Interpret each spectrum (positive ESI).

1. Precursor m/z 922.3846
abundant (> 50 %): 173.092 [C7H13N2O3+] / 262.139 / 302.134 | less abundant (10–50 %): 138.055 [C7H8NO2+] / 168.065 [C8H10NO3+] / 186.076 / 204.087 / 239.102 [C11H15N2O4+] / 301.139 / 329.133 [C14H21N2O7+] / 391.181 [C15H27N4O8+] / 445.195 / 534.238 | low abundance (≤ 10 %): 126.055 [C6H8NO2+] / 128.070 [C6H10NO2+] / 144.066 [C6H10NO3+] / 199.108 [C9H15N2O3+] / 244.128 [C10H18N3O4+] / 246.153 / 284.123 [C12H18N3O5+] / 328.149 [C14H22N3O6+] / 373.170
[M+H]+ of C37H59N7O20. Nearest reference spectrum (NAG)(anNAM)-AemA, C(C)(OC1C(NC(C)=O)C2OCC(O2)C1OC1OC(CO)C(O)C(O)C1NC(C)=O)C(=O)NC(C)C(=O)NC(CCC(=O)NC(CCCC(N)C(=O)O)C(=O)NC(C)C(=O)O)C(=O)O; the fit is partial, so an isomer is as likely. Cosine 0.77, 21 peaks. It comes off at 138 s.

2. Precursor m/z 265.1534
abundant (> 50 %): 265.154 [precursor] | less abundant (10–50 %): 72.080 [C4H10N+] / 247.108 / 247.144 [C14H19N2O2+ (H2O lost)] | low abundance (≤ 10 %): 120.080 [C8H10N+] / 166.086 [C9H12NO2+ (C5H9NO lost)] / 219.113 / 220.096 / 229.099 / 229.134 / 237.124 / 247.075 / 248.090
Ion C14H21N2O3+, likely [M+H]+ of C14H20N2O3; structure open. Estimated probability 0.92. It comes off at 142 s.

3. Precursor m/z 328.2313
abundant (> 50 %): 89.059 [C4H9O2+] / 133.086 [C6H13O3+] / 283.174 [C12H27O7+ (C2H7N lost)] | less abundant (10–50 %): 177.112 [C8H17O4+] / 239.149 [C10H23O6+ (C4H11NO lost)] / 292.118 / 310.091 / 310.131 | low abundance (≤ 10 %): 103.038 [C4H7O3+] / 107.070 [C4H11O3+] / 158.117 [C8H16NO2+] / 195.122 [C8H19O5+] / 251.054 / 264.123 / 268.126 / 282.096 / 282.132 / 286.138 / 292.082 / 293.100 / 300.107 / 310.168
Ion C14H34NO7+, likely [M+NH4]+ of C14H30O7; structure open. Estimated probability 0.95. It comes off at 144 s.

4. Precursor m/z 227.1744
abundant (> 50 %): 227.175 [precursor] | less abundant (10–50 %): 114.091 [C6H12NO+] / 209.164 [C12H21N2O+ (H2O lost)] | low abundance (≤ 10 %): 96.080 [C6H10N+] / 100.112 [C6H14N+] / 113.107
The ion is C12H23N2O2+. Estimated probability 0.99. It comes off at 148 s.

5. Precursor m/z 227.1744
abundant (> 50 %): 227.175 [precursor] | less abundant (10–50 %): 114.091 [C6H12NO+] / 209.165 [C12H21N2O+ (H2O lost)] | low abundance (≤ 10 %): 96.080 [C6H10N+] / 100.111 [C6H14N+]
The ion is C12H23N2O2+. Estimated probability 0.99. It comes off at 150 s.

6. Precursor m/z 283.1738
abundant (> 50 %): 89.059 [C4H9O2+] / 133.086 [C6H13O3+] | less abundant (10–50 %): 177.112 [C8H17O4+] / 283.170 | low abundance (≤ 10 %): 107.070 / 130.086 / 151.096 [C6H15O4+] / 195.123 / 239.149 [C10H23O6+ (C2H4O lost)] / 265.119
[M+H]+ of Hexaethylene glycol (C12H26O7); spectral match. OCCOCCOCCOCCOCCOCCO. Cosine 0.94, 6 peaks. It comes off at 151 s.

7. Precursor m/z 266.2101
abundant (> 50 %): 266.211 [precursor] | less abundant (10–50 %): 154.122 [C9H16NO+] / 180.138 [C11H18NO+ (C5H10O lost)] / 198.148 [C11H20NO2+ (C5H8 lost)] | low abundance (≤ 10 %): 98.096 / 152.143 [C10H18N+] / 220.096 / 220.136 / 230.118 / 230.190 / 234.111 / 247.144 / 248.055 / 248.091 / 248.128 / 248.147 / 248.200 [C16H26NO+ (H2O lost)]
The ion is C16H28NO2+. Estimated probability 0.99. It comes off at 153 s.

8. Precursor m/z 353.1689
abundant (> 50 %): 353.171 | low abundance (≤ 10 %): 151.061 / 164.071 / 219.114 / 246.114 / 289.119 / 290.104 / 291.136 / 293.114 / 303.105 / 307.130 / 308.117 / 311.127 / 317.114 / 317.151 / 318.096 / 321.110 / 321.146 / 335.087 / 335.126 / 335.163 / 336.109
No annotation. It comes off at 153 s.

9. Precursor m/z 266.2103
abundant (> 50 %): 266.211 [precursor] | less abundant (10–50 %): 154.122 [C9H16NO+] / 180.138 [C11H18NO+ (C5H10O lost)] / 198.149 [C11H20NO2+ (C5H8 lost)] | low abundance (≤ 10 %): 98.096 / 137.120 / 152.143 [C10H18N+] / 220.096 / 230.190 / 234.111 / 247.144 / 248.092 / 248.128 / 248.148 / 248.200 [C16H26NO+ (H2O lost)]
The ion is C16H28NO2+. Estimated probability 0.99. It comes off at 154 s.

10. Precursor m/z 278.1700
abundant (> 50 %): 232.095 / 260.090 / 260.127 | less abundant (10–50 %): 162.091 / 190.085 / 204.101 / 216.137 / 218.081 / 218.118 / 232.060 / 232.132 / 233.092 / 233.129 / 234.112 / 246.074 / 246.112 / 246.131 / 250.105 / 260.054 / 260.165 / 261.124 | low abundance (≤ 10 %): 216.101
Not annotated. It comes off at 156 s.

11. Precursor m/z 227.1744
abundant (> 50 %): 100.112 [C6H14N+] / 227.175 [precursor] | less abundant (10–50 %): 209.164 [C12H21N2O+ (H2O lost)] | low abundance (≤ 10 %): 117.138
The ion is C12H23N2O2+. Estimated probability 1.00. It comes off at 163 s.

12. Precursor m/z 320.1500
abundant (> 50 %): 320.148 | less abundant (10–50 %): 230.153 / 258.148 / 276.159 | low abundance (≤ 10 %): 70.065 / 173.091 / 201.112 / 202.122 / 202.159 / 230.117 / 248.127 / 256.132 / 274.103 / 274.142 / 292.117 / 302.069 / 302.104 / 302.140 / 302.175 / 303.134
Unknown. It comes off at 163 s.

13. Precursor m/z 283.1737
abundant (> 50 %): 89.059 [C4H9O2+] / 133.086 [C6H13O3+] | less abundant (10–50 %): 107.070 / 177.112 [C8H17O4+] / 283.172 [precursor] | low abundance (≤ 10 %): 87.044 [C4H7O2+] / 151.096 [C6H15O4+] / 195.123 [C8H19O5+ (C4H8O2 lost)] / 239.148 [C10H23O6+ (C2H4O lost)] / 265.119
Level 2: Hexaethylene glycol | C12H26O7 | [M+H]+ | OCCOCCOCCOCCOCCOCCO. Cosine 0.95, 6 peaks. It comes off at 164 s.

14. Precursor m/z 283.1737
abundant (> 50 %): 89.059 [C4H9O2+] / 133.086 [C6H13O3+] | less abundant (10–50 %): 177.112 [C8H17O4+] / 283.172 [precursor] | low abundance (≤ 10 %): 107.070 / 151.096 [C6H15O4+] / 195.123 [C8H19O5+ (C4H8O2 lost)] / 239.148 [C10H23O6+ (C2H4O lost)] / 265.119
Hexaethylene glycol, C12H26O7, [M+H]+, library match (level 2). SMILES OCCOCCOCCOCCOCCOCCO. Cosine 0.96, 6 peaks. It comes off at 166 s.

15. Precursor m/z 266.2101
abundant (> 50 %): 266.211 [precursor] | less abundant (10–50 %): 154.122 [C9H16NO+] / 198.148 [C11H20NO2+ (C5H8 lost)] | low abundance (≤ 10 %): 72.080 [C4H10N+] / 98.096 / 152.143 [C10H18N+] / 180.138 [C11H18NO+ (C5H10O lost)] / 192.101 / 220.096 / 220.131 / 230.117 / 230.190 / 234.112 / 248.091 / 248.127 / 248.166 / 248.200 [C16H26NO+ (H2O lost)]
The ion is C16H28NO2+. Estimated probability 0.99. It comes off at 166 s.

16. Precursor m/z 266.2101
abundant (> 50 %): 266.211 [precursor] | less abundant (10–50 %): 154.122 [C9H16NO+] / 180.138 [C11H18NO+ (C5H10O lost)] / 198.148 [C11H20NO2+ (C5H8 lost)] | low abundance (≤ 10 %): 72.080 [C4H10N+] / 98.096 / 152.143 [C10H18N+] / 192.101 / 220.096 / 230.117 / 248.091 / 248.127 / 248.200 [C16H26NO+ (H2O lost)]
The ion is C16H28NO2+. Estimated probability 0.99. It comes off at 167 s.

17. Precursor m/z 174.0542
abundant (> 50 %): 174.055 [precursor] | less abundant (10–50 %): 114.127 / 146.060 [C9H8NO+ (CO lost)] | low abundance (≤ 10 %): 146.039
Ion C10H8NO2+, likely [M+H]+ of C10H7NO2; structure open. Estimated probability 0.97. It comes off at 170 s.
Chance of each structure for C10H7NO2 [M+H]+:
  N-Phenylmaleimide, O=C1C=CC(=O)N1c1ccccc1 (0.16)
  5-phenyl-1H-pyrrole-2,3-dione, O=C1C=C(c2ccccc2)NC1=O (0.04)
  2-quinolinecarboxylic acid, O=C(O)c1ccc2ccccc2n1 (0.04)
  something else (0.76)

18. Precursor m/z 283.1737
abundant (> 50 %): 89.059 [C4H9O2+] / 133.086 [C6H13O3+] | less abundant (10–50 %): 177.112 [C8H17O4+] / 283.173 [precursor] | low abundance (≤ 10 %): 107.070 / 151.096 [C6H15O4+] / 195.122 [C8H19O5+ (C4H8O2 lost)] / 239.148 [C10H23O6+ (C2H4O lost)]
Putatively Hexaethylene glycol (C12H26O7, [M+H]+): OCCOCCOCCOCCOCCOCCO. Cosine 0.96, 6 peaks. It comes off at 177 s.

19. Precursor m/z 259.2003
abundant (> 50 %): 242.174 [C13H24NO3+ (NH3 lost)] / 259.201 [precursor] | less abundant (10–50 %): 114.091 [C6H12NO+] / 146.117 [C7H16NO2+] | low abundance (≤ 10 %): 129.091 [C7H13O2+] / 213.089 / 227.175 [C12H23N2O2+ (CH4O lost)] / 241.154 / 241.190
Ion C13H27N2O3+, likely [M+H]+ of C13H26N2O3; structure open. Class: Fatty Acyls. Estimated probability 0.95. It comes off at 178 s.
Chance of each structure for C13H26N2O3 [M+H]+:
  methyl 6-(6-aminohexanoylamino)hexanoate, COC(=O)CCCCCNC(=O)CCCCCN (in silico) (0.14)
  something else (0.86)

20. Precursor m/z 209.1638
abundant (> 50 %): 209.164 [precursor] | less abundant (10–50 %): 100.112 [C6H14N+] / 139.086 [C7H11N2O+ (C5H10 lost)] | low abundance (≤ 10 %): 82.065 / 83.085 [C6H11+] / 96.080 [C6H10N+] / 110.060 [C6H8NO+ (C6H13N lost)] / 127.086 [C6H11N2O+ (C6H10 lost)] / 128.070 / 135.080 / 149.059 / 149.096 / 157.097 / 163.075 / 163.112 / 181.087 / 191.066 / 191.083 / 191.104 / 192.101
The ion is C12H21N2O+. Estimated probability 1.00. It comes off at 179 s.

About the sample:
Source given for the study: environmental samples
Instrument: LTQ Orbitrap Elite
Preparation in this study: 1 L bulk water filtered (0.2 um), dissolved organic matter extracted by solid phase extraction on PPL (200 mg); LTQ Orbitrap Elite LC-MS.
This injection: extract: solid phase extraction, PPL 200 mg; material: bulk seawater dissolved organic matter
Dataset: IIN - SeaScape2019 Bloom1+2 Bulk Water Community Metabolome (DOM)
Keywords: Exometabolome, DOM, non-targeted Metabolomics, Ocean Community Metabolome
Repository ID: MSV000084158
